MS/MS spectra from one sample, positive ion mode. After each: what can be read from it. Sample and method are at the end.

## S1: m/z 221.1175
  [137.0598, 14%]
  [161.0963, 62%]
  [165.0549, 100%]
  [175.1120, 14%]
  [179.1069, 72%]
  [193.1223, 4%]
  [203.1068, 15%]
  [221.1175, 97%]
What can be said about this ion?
Ion formula C13H17O3+; adduct and structure open. Confidence 1.00. Retention time: 10.3 min.
Annotated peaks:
  137.0598 C8H9O2+ loss of C5H8O
  161.0963 C11H13O+ loss of C2H4O2
  165.0549 C9H9O3+ loss of C4H8
  175.1120 C12H15O+ loss of CH2O2
  179.1069 C11H15O2+ loss of C2H2O
  193.1223 C12H17O2+ loss of CO
  203.1068 C13H15O2+ loss of H2O
  221.1175 precursor

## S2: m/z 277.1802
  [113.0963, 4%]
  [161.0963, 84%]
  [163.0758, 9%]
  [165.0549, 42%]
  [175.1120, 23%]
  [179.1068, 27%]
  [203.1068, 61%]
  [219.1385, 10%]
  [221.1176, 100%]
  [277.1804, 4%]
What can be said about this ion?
Ion formula C17H25O3+; adduct and structure open. Confidence 1.00. Retention time: 10.3 min.
Annotated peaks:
  113.0963 C7H13O+
  161.0963 C11H13O+
  163.0758 C10H11O2+
  165.0549 C9H9O3+
  175.1120 C12H15O+
  179.1068 C11H15O2+ loss of C6H10O
  203.1068 C13H15O2+ loss of C4H10O
  219.1385 C14H19O2+ loss of C3H6O
  221.1176 C13H17O3+ loss of C4H8
  277.1804 precursor
Ranked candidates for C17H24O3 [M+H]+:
  CC(C)(C)C1=CC(=CC(=O)CO)C=C(C(C)(C)C)C1=O, p=0.10
  not listed, p=0.90

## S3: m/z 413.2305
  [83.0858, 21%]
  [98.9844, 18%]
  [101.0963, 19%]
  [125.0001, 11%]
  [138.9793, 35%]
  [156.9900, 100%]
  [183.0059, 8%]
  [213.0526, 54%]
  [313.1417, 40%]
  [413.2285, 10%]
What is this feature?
Likely formula C18H37O8P ([M+H]+, ion C18H38O8P+). Confidence 0.95. Retention time: 10.3 min.
Annotated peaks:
  83.0858 C6H11+
  98.9844 H4O4P+
  101.0963 C6H13O+
  125.0001 C2H6O4P+
  138.9793 C2H4O5P+
  156.9900 C2H6O6P+
  183.0059 C4H8O6P+
  213.0526 C6H14O6P+
  313.1417 C12H26O7P+
  413.2285 precursor
Ranked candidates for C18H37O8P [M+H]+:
  CCCCOCCOP(=O)(OCCOCCCC)OCC(=O)OCCCC (in silico), p=0.17
  not listed, p=0.83

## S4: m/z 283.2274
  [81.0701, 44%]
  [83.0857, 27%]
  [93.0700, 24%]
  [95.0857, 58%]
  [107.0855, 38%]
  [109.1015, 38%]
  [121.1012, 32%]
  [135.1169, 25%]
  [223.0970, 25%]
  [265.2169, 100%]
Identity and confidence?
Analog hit: FA 18:2;O | [M+H]+ | delta -14.0157 | -CH2. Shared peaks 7, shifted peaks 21. That gives C17H30O3 ([M+H]+). Treat the relationship as a lead only. Retention time: 10.2 min.
Annotated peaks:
  81.0701 C6H9+
  83.0857 C6H11+
  93.0700 C7H9+
  95.0857 C7H11+
  107.0855 C8H11+
  109.1015 C8H13+
  121.1012 C9H13+
  135.1169 C10H15+
  265.2169 C17H29O2+ loss of H2O

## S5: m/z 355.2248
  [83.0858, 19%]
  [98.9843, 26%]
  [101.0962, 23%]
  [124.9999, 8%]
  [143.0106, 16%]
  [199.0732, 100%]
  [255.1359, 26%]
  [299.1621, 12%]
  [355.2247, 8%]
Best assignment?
Likely formula C16H35O6P ([M+H]+, ion C16H36O6P+). Confidence 0.99. Retention time: 10.3 min.
Annotated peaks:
  83.0858 C6H11+
  98.9843 H4O4P+
  101.0962 C6H13O+
  124.9999 C2H6O4P+
  143.0106 C2H8O5P+
  199.0732 C6H16O5P+
  255.1359 C10H24O5P+
  299.1621 C12H28O6P+ loss of C4H8
  355.2247 precursor
Ranked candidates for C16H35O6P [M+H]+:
  CCCCOCCOP(=O)(OCCCC)OCCOCCCC (in silico), p=0.22
  not listed, p=0.78

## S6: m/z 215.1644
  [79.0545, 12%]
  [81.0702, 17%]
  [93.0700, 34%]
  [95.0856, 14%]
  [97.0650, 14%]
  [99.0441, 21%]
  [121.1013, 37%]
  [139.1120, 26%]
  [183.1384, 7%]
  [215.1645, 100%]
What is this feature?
Ion formula C12H23O3+; adduct and structure open. Confidence 0.96. Retention time: 10.4 min.
Annotated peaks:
  79.0545 C6H7+
  81.0702 C6H9+
  93.0700 C7H9+
  95.0856 C7H11+
  97.0650 C6H9O+
  99.0441 C5H7O2+
  121.1013 C9H13+ loss of C3H10O3
  139.1120 C9H15O+ loss of C3H8O2
  183.1384 C11H19O2+ loss of CH4O
  215.1645 precursor
Ranked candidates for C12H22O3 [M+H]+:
  C=CCCCCCCC(=O)OCCOC (in silico), p=0.19
  not listed, p=0.81

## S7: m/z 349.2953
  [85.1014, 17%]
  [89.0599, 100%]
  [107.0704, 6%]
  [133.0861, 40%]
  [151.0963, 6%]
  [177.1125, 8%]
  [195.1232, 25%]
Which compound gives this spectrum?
Likely formula C19H40O5 ([M+H]+, ion C19H41O5+). Confidence 0.98. Retention time: 10.5 min.
Annotated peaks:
  85.1014 C6H13+
  107.0704 C4H11O3+
  151.0963 C6H15O4+
  195.1232 C8H19O5+
Ranked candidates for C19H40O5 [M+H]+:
  2-[2-[2-(2-undecoxyethoxy)ethoxy]ethoxy]ethanol, CCCCCCCCCCCOCCOCCOCCOCCO, p=0.30
  2-[2-[2-[2-(3-methyldecoxy)ethoxy]ethoxy]ethoxy]ethanol, CCCCCCCC(C)CCOCCOCCOCCOCCO, p=0.06
  2-[2-[2-[2-(2-methyldecoxy)ethoxy]ethoxy]ethoxy]ethanol, CCCCCCCCC(C)COCCOCCOCCOCCO, p=0.05
  2-[2-[2-[2-(9-methyldecoxy)ethoxy]ethoxy]ethoxy]ethanol, CC(C)CCCCCCCCOCCOCCOCCOCCO, p=0.04
  2-[2-[2-[2-(4-methyldecoxy)ethoxy]ethoxy]ethoxy]ethanol, CCCCCCC(C)CCCOCCOCCOCCOCCO, p=0.03
  not listed, p=0.52

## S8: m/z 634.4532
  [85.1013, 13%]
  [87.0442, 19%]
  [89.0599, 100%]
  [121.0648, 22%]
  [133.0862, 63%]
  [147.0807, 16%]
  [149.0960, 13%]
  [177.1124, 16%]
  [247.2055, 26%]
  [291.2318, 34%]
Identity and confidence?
Level 3: C33H60O10 | [M+NH4]+ | Nonoxynol-9 or isomer | CCCCCCCCCc1ccc(OCCOCCOCCOCCOCCOCCOCCOCCOCCO)cc1. Retention time: 10.5 min.
Annotated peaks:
  85.1013 C6H13+
  87.0442 C4H7O2+
  89.0599 C4H9O2+
  121.0648 C8H9O+
  133.0862 C6H13O3+
  147.0807 C10H11O+
  149.0960 C10H13O+
  177.1124 C8H17O4+
  247.2055 C17H27O+
  291.2318 C19H31O2+

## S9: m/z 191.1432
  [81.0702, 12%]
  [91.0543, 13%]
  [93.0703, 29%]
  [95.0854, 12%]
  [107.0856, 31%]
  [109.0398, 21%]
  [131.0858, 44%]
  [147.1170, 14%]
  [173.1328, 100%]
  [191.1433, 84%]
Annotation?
Ion formula C13H19O+; adduct and structure open. Confidence 1.00. Retention time: 11.2 min.
Annotated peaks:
  81.0702 C6H9+
  91.0543 C7H7+
  93.0703 C7H9+ loss of C6H10O
  95.0854 C7H11+ loss of C6H8O
  107.0856 C8H11+ loss of C5H8O
  131.0858 C10H11+ loss of C3H8O
  147.1170 C11H15+ loss of C2H4O
  173.1328 C13H17+ loss of H2O
  191.1433 precursor

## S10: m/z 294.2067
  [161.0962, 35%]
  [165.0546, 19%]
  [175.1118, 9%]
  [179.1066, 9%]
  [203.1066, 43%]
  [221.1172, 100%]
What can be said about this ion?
Ion formula C17H28NO3+; adduct and structure open. Confidence 1.00. Retention time: 10.3 min.
Annotated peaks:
  161.0962 C11H13O+
  165.0546 C9H9O3+
  175.1118 C12H15O+
  179.1066 C11H15O2+
  221.1172 C13H17O3+ loss of C4H11N

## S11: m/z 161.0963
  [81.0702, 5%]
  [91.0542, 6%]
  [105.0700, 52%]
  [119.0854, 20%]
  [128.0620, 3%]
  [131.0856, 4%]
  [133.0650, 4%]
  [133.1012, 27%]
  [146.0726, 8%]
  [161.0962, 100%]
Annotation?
Ion formula C11H13O+; adduct and structure open. Confidence 1.00. Retention time: 10.3 min.
Annotated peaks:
  81.0702 C6H9+ loss of C5H4O
  91.0542 C7H7+ loss of C4H6O
  105.0700 C8H9+ loss of C3H4O
  119.0854 C9H11+ loss of C2H2O
  131.0856 C10H11+ loss of CH2O
  133.0650 C9H9O+ loss of C2H4
  133.1012 C10H13+ loss of CO
  146.0726 C10H10O+•
  161.0962 precursor

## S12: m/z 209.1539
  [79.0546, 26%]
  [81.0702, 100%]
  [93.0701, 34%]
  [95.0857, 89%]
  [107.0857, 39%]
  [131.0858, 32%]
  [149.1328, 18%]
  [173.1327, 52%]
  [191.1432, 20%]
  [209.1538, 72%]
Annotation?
Ion formula C13H21O2+; adduct and structure open. Confidence 1.00. Retention time: 11.2 min.
Annotated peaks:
  79.0546 C6H7+
  81.0702 C6H9+
  93.0701 C7H9+
  95.0857 C7H11+
  107.0857 C8H11+
  131.0858 C10H11+ loss of C3H10O2
  149.1328 C11H17+ loss of C2H4O2
  173.1327 C13H17+ loss of 2 H2O
  191.1432 C13H19O+ loss of H2O
  209.1538 precursor

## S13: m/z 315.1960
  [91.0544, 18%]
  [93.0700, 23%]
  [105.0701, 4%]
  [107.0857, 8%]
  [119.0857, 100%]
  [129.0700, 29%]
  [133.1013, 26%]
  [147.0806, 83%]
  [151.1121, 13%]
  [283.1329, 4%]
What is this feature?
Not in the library, but it fragments like Allethrin (C=CCC1=C(C)C(OC(=O)C2C(C=C(C)C)C2(C)C)CC1=O) offset by +12.0000 = +C. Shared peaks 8, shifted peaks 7. So [M+H]+ of C20H26O3. The formula is firmer than the structure. Retention time: 10.7 min.
Annotated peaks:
  91.0544 C7H7+
  93.0700 C7H9+
  105.0701 C8H9+
  107.0857 C8H11+
  119.0857 C9H11+
  129.0700 C10H9+
  133.1013 C10H13+
  147.0806 C10H11O+
  151.1121 C10H15O+

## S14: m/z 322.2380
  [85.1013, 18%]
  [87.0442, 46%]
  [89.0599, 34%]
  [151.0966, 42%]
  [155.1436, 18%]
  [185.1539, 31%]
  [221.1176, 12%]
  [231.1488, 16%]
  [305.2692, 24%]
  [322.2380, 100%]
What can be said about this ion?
Likely formula C19H28O3 ([M+NH4]+, ion C19H32NO3+). Confidence 0.93. Retention time: 10.3 min.
Annotated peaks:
  85.1013 C6H13+
  87.0442 C4H7O2+
  155.1436 C10H19O+
  185.1539 C11H21O2+
  221.1176 C13H17O3+
  322.2380 precursor

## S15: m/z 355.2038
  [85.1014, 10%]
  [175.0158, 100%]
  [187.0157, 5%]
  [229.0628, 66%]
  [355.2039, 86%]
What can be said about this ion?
Likely formula C19H31O4P ([M+H]+, ion C19H32O4P+). Confidence 0.93. Retention time: 10.7 min.
Annotated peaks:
  85.1014 C6H13+
  175.0158 C6H8O4P+
  187.0157 C7H8O4P+
  229.0628 C10H14O4P+
  355.2039 precursor

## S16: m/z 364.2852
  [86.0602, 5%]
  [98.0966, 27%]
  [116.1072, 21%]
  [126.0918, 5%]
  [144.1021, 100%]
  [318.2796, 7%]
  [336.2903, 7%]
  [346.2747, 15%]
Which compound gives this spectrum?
Ion formula C22H38NO3+; adduct and structure open. Confidence 0.99. Retention time: 10.6 min.
Annotated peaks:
  86.0602 C4H8NO+
  98.0966 C6H12N+
  116.1072 C6H14NO+
  126.0918 C7H12NO+
  144.1021 C7H14NO2+
  318.2796 C21H36NO+ loss of CH2O2
  336.2903 C21H38NO2+ loss of CO
  346.2747 C22H36NO2+ loss of H2O

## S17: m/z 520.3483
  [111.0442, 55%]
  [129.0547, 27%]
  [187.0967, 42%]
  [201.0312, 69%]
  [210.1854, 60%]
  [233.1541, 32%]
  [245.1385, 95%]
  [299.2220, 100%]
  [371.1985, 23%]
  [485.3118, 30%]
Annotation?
Ion formula C26H50NO9+; adduct and structure open. Confidence 0.99. Retention time: 10.6 min.
Annotated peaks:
  111.0442 C6H7O2+
  129.0547 C6H9O3+
  187.0967 C9H15O4+
  210.1854 C13H24NO+
  233.1541 C15H21O2+
  245.1385 C12H21O5+
  299.2220 C17H31O4+
  485.3118 C26H45O8+ loss of H2O + NH3

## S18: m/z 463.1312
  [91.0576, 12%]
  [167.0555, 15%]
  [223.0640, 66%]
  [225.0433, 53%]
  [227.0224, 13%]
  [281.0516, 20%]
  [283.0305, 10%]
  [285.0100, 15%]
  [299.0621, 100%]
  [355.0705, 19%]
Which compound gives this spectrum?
Level 2: C23H25F3N2O5S | [M+H-2H2O]+ | CC1CN(c2ccc(OC(F)(F)F)cc2)CC(C)N1S(=O)(=O)c1cccc2c1CC(C(=O)O)C2 Regioisomers cannot be ruled out by MS2. Retention time: 10.8 min.
Annotated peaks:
  91.0576 C4H11S+
  281.0516 C16H7F2N2O+
  283.0305 C15H9NO3S+•
  299.0621 C16H9F2N2O2+

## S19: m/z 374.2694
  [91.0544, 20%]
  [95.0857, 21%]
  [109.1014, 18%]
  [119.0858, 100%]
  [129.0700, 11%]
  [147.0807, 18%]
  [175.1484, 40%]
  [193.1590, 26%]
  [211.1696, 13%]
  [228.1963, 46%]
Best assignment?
Likely formula C23H35NO3 ([M+H]+, ion C23H36NO3+). Confidence 0.86. Retention time: 10.8 min.
Annotated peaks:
  91.0544 C7H7+
  95.0857 C7H11+
  109.1014 C8H13+
  119.0858 C9H11+
  129.0700 C10H9+
  147.0807 C10H11O+
  175.1484 C13H19+
  193.1590 C13H21O+
  211.1696 C13H23O2+
  228.1963 C13H26NO2+

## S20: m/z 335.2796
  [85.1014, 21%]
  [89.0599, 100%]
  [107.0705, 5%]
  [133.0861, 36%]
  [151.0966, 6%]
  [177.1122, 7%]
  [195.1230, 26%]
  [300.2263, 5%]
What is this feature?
Likely formula C18H38O5 ([M+H]+, ion C18H39O5+). Confidence 0.99. Retention time: 10.2 min.
Annotated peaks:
  85.1014 C6H13+
  107.0705 C4H11O3+
  151.0966 C6H15O4+
  195.1230 C8H19O5+
Ranked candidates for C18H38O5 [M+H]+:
  2-[2-[2-(2-decoxyethoxy)ethoxy]ethoxy]ethanol, CCCCCCCCCCOCCOCCOCCOCCO, p=0.30
  2-[2-[2-[2-(3-methylnonoxy)ethoxy]ethoxy]ethoxy]ethanol, CCCCCCC(C)CCOCCOCCOCCOCCO, p=0.07
  2-[2-[2-[2-(8-methylnonoxy)ethoxy]ethoxy]ethoxy]ethanol, CC(C)CCCCCCCOCCOCCOCCOCCO, p=0.06
  2-[2-[2-[2-(7-methylnonoxy)ethoxy]ethoxy]ethoxy]ethanol, CCC(C)CCCCCCOCCOCCOCCOCCO, p=0.03
  not listed, p=0.54

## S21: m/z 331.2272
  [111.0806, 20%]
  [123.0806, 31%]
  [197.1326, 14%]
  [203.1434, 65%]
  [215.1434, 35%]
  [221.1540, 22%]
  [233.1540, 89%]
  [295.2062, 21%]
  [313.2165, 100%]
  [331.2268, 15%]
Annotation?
Ion formula C21H31O3+; adduct and structure open. Confidence 1.00. Retention time: 10.6 min.
Annotated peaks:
  111.0806 C7H11O+
  123.0806 C8H11O+
  197.1326 C15H17+
  203.1434 C14H19O+
  215.1434 C15H19O+
  221.1540 C14H21O2+
  233.1540 C15H21O2+ loss of C6H10O
  295.2062 C21H27O+ loss of 2 H2O
  313.2165 C21H29O2+ loss of H2O
  331.2268 precursor

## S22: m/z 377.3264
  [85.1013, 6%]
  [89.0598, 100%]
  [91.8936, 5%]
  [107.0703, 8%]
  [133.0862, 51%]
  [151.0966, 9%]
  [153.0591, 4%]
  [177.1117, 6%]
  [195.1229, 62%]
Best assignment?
Likely formula C21H44O5 ([M+H]+, ion C21H45O5+). Confidence 0.97. Retention time: 10.9 min.
Annotated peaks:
  85.1013 C6H13+
  107.0703 C4H11O3+
  151.0966 C6H15O4+
  195.1229 C8H19O5+
Ranked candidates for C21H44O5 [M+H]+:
  2-[2-[2-(2-tridecoxyethoxy)ethoxy]ethoxy]ethanol, CCCCCCCCCCCCCOCCOCCOCCOCCO, p=0.46
  2-[2-[2-[2-(11-methyldodecoxy)ethoxy]ethoxy]ethoxy]ethanol, CC(C)CCCCCCCCCCOCCOCCOCCOCCO, p=0.03
  not listed, p=0.51

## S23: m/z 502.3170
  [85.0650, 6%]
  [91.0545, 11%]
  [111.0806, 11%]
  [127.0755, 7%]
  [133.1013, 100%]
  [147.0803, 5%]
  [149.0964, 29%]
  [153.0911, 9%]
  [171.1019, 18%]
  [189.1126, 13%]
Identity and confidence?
C29H40O6, [M+NH4]+: CCCc1ccc(C2OC(C(O)CO)C3OC(c4ccc(CCC)cc4)OC(CCC)C3O2)cc1 or an isomer (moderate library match). Retention time: 10.8 min.
Annotated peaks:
  85.0650 C5H9O+
  91.0545 C7H7+
  133.1013 C10H13+
  147.0803 C10H11O+
  149.0964 C10H13O+
  153.0911 C9H13O2+
  171.1019 C9H15O3+
  189.1126 C9H17O4+

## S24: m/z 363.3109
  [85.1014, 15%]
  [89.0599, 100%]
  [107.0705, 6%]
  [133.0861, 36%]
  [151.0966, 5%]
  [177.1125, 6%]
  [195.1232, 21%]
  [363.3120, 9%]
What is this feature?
Ion formula C20H43O5+; adduct and structure open. Likely class: Organooxygen compounds. Confidence 1.00. Retention time: 10.8 min.
Annotated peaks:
  85.1014 C6H13+
  107.0705 C4H11O3+
  151.0966 C6H15O4+
  195.1232 C8H19O5+
  363.3120 precursor

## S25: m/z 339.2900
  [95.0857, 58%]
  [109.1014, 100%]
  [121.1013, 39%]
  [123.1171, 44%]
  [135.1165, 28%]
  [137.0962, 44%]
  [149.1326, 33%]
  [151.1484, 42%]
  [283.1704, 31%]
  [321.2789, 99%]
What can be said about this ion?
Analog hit: FA 20:2 | [M+H]+ | delta +30.0106 | +CH2O. (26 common, 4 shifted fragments) Ion C21H39O3+, neutral C21H38O3. The link is tentative. Retention time: 10.7 min.
Annotated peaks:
  95.0857 C7H11+
  109.1014 C8H13+
  121.1013 C9H13+
  123.1171 C9H15+
  135.1165 C10H15+
  137.0962 C9H13O+
  149.1326 C11H17+
  151.1484 C11H19+
  321.2789 C21H37O2+ loss of H2O

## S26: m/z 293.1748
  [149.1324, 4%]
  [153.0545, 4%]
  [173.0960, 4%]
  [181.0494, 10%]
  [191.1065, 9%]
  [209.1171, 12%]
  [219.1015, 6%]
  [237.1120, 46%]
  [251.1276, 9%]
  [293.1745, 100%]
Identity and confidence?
Likely formula C17H24O4 ([M+H]+, ion C17H25O4+). Confidence 0.78. Retention time: 10.3 min.
Annotated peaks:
  149.1324 C11H17+
  153.0545 C8H9O3+
  173.0960 C12H13O+
  181.0494 C9H9O4+
  191.1065 C12H15O2+
  209.1171 C12H17O3+ loss of C5H8O
  219.1015 C13H15O3+ loss of C4H10O
  237.1120 C13H17O4+ loss of C4H8
  251.1276 C14H19O4+ loss of C3H6
  293.1745 precursor

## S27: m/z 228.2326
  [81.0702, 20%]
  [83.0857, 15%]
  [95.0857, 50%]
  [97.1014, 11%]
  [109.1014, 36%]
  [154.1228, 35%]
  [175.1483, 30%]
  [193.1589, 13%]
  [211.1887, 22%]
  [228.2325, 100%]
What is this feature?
Ion formula C14H30NO+; adduct and structure open. Confidence 0.97. Retention time: 10.5 min.
Annotated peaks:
  81.0702 C6H9+
  83.0857 C6H11+
  95.0857 C7H11+
  97.1014 C7H13+
  109.1014 C8H13+
  228.2325 precursor

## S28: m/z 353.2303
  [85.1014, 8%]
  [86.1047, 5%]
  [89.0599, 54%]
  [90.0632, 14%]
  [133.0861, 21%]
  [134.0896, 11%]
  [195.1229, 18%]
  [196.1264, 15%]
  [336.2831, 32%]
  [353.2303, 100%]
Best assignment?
Likely formula C18H34O5 ([M+Na]+, ion C18H34NaO5+). This ion alone may not settle the call. Confidence 0.92. Retention time: 10.2 min.
Annotated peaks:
  85.1014 C6H13+
  195.1229 C8H19O5+
  353.2303 precursor

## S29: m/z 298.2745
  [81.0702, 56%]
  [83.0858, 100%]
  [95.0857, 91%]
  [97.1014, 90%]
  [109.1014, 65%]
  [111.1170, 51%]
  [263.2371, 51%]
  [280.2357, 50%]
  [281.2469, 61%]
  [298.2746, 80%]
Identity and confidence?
Ion formula C18H36NO2+; adduct and structure open. Confidence 1.00. Retention time: 10.2 min.
Annotated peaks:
  81.0702 C6H9+
  83.0858 C6H11+
  95.0857 C7H11+
  97.1014 C7H13+
  109.1014 C8H13+
  111.1170 C8H15+
  263.2371 C18H31O+ loss of H2O + NH3
  281.2469 C18H33O2+ loss of NH3
  298.2746 precursor

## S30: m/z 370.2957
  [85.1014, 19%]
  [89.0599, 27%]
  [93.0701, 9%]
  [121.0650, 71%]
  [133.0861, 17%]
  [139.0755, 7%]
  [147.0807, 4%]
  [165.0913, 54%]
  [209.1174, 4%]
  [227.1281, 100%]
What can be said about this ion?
Likely formula C21H36O4 ([M+NH4]+, ion C21H40NO4+). Confidence 0.99. Retention time: 10.6 min.
Annotated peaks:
  85.1014 C6H13+
  93.0701 C7H9+
  121.0650 C8H9O+
  139.0755 C8H11O2+
  147.0807 C10H11O+
  165.0913 C10H13O2+
  227.1281 C12H19O4+
Ranked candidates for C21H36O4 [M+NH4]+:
  CCCCCCC(C)(C)c1ccc(OCCOCCOCCO)cc1, p=0.29
  not listed, p=0.71

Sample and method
Source given for the study: Ocean Environmental Samples
Mass spectrometer: Q Exactive
Method: Q Exactive LC-MS
Project: 220420 PlumesBlooms EnvMetabOrbi
Tags: Ocean
